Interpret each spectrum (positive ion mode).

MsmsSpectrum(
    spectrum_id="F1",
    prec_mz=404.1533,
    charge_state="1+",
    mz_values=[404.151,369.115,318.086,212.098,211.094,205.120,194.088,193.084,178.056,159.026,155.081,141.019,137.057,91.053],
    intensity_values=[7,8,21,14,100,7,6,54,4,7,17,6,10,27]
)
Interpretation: Main product ions: 369.115 C17H21O9+, 211.094 C11H15O4+, 205.120 C13H17O2+, 193.084 C11H13O3+, 91.053 C7H7+. Composition C17H26NO10+; not identified further. Estimated probability 0.98. Observed at 121 s.

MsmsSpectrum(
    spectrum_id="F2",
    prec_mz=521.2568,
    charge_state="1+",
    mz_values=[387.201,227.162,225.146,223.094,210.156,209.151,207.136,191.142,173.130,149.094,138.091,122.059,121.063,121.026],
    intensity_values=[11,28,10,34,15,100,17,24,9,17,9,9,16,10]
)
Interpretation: Fragment formulas: 227.162 C13H23O3+, 223.094 C12H15O4+, 209.151 C13H21O2+. Likely formula C24H40O12 ([M+H]+, ion C24H41O12+). Estimated probability 0.93. Observed at 124 s.

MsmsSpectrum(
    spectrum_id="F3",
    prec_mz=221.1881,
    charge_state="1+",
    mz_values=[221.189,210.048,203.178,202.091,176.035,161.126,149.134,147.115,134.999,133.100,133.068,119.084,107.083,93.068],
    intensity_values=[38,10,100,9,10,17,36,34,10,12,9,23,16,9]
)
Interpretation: Composition C15H25O+; not identified further. Estimated probability 1.00. Observed at 125 s.
Ranked candidates for C15H24O [M+H]+: 0.14 b-Caryophyllene oxide, C=C1CCC2OC2(C)CCC2C1CC2(C)C; 0.86 none of these

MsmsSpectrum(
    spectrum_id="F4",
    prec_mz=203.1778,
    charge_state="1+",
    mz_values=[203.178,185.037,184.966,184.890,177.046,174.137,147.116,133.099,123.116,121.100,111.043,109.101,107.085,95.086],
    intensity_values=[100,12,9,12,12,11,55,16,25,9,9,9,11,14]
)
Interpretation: Peaks explained: 147.116 C11H15+, 133.099 C10H13+, 123.116 C9H15+, 121.100 C9H13+, 109.101 C8H13+, 107.085 C8H11+. Composition C15H23+; not identified further. Estimated probability 0.99. Observed at 126 s.

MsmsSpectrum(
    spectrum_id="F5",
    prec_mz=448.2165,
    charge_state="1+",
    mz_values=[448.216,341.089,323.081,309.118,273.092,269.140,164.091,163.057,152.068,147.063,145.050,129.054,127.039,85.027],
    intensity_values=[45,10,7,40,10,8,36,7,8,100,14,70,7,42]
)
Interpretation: Main product ions: 147.063 C6H11O4+, 129.054 C6H9O3+, 85.027 C4H5O2+. Likely formula C20H30O10 ([M+NH4]+, ion C20H34NO10+). Likely class: Organooxygen compounds. Estimated probability 0.97. Observed at 127 s.
Ranked candidates for C20H30O10 [M+NH4]+: 0.16 CC1OC(OC2C(OCCc3ccccc3)OC(CO)C(O)C2O)C(O)C(O)C1O; 0.12 2-Phenylethyl D-rutinoside, CC1OC(OCC2OC(OCCc3ccccc3)C(O)C(O)C2O)C(O)C(O)C1O; 0.03 CC1OC(OC2C(O)C(CO)OC(OCCc3ccccc3)C2O)C(O)C(O)C1O; 0.69 none of these

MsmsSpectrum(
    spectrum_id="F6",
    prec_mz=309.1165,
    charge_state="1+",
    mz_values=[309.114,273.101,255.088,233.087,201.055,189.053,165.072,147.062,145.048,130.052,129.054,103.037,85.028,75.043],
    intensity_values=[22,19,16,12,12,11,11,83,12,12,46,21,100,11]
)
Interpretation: Fragments: 189.053 C11H9O3+, 145.048 C6H9O4+, 129.054 C6H9O3+, 103.037 C4H7O3+, 85.028 C4H5O2+, 75.043 C3H7O2+. Composition C12H21O9+; not identified further. May be an in-source fragment. Estimated probability 0.93. Observed at 128 s.

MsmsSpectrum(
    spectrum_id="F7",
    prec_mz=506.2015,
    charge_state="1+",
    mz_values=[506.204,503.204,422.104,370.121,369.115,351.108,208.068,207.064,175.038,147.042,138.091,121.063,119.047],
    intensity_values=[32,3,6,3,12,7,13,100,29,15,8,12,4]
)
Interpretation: Main product ions: 207.064 C11H11O4+, 175.038 C10H7O3+. Composition C25H32NO10+; not identified further. Estimated probability 0.98. Observed at 131 s.

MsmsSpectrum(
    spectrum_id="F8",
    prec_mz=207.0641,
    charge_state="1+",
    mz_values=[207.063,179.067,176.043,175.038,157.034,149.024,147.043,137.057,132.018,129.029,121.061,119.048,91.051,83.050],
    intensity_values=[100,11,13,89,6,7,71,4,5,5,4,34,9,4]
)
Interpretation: Fragment formulas: 175.038 C10H7O3+, 147.043 C9H7O2+, 119.048 C8H7O+. Composition C11H11O4+; not identified further. Likely class: Cinnamic acids and derivatives. May be an in-source fragment. Estimated probability 1.00. Observed at 138 s.

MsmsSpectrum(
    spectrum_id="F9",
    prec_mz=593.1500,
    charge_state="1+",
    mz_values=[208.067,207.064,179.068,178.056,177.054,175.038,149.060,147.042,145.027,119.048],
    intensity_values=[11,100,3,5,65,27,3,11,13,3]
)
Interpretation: Composition C27H29O15+; not identified further. Likely class: Organooxygen compounds. Estimated probability 0.99. Observed at 139 s.

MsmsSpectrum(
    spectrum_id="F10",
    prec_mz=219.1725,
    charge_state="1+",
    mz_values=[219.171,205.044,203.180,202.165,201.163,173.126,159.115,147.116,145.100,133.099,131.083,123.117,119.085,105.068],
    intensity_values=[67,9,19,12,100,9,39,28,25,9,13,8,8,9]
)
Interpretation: Fragment formulas: 201.163 C15H21+, 159.115 C12H15+, 147.116 C11H15+. Composition C15H23O+; not identified further. Estimated probability 1.00. Observed at 139 s.

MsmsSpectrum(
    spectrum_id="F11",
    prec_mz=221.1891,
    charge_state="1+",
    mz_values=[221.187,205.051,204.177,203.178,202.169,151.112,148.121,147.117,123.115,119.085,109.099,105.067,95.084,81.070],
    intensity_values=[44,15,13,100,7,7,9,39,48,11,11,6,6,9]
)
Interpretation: Fragment formulas: 203.178 C15H23+, 123.115 C9H15+, 119.085 C9H11+, 95.084 C7H11+, 81.070 C6H9+. Composition C15H25O+; not identified further. Likely class: Prenol lipids. Estimated probability 1.00. Observed at 144 s.

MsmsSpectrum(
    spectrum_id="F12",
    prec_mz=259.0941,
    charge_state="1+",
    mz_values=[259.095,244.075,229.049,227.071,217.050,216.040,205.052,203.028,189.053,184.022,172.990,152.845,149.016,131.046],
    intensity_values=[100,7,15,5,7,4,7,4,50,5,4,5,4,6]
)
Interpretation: Fragment formulas: 229.049 C13H9O4+, 189.053 C11H9O3+. Composition C15H15O4+; not identified further. Estimated probability 0.96. Observed at 157 s.

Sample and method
Organism or sample type: Citrus sinensis
Instrument: maXis 4G
Study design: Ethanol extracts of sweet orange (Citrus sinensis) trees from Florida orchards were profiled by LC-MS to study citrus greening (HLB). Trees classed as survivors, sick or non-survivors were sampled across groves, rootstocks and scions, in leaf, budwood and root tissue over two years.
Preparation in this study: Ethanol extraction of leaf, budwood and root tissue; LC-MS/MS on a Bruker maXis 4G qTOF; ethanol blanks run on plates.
Strain: Parson Brown scion
Material: Leaf
Genotype: rootstock Sour Orange
Extract: ethanol
Health: Sick
Setting: orchard grove
Disease rating: 3
Dataset: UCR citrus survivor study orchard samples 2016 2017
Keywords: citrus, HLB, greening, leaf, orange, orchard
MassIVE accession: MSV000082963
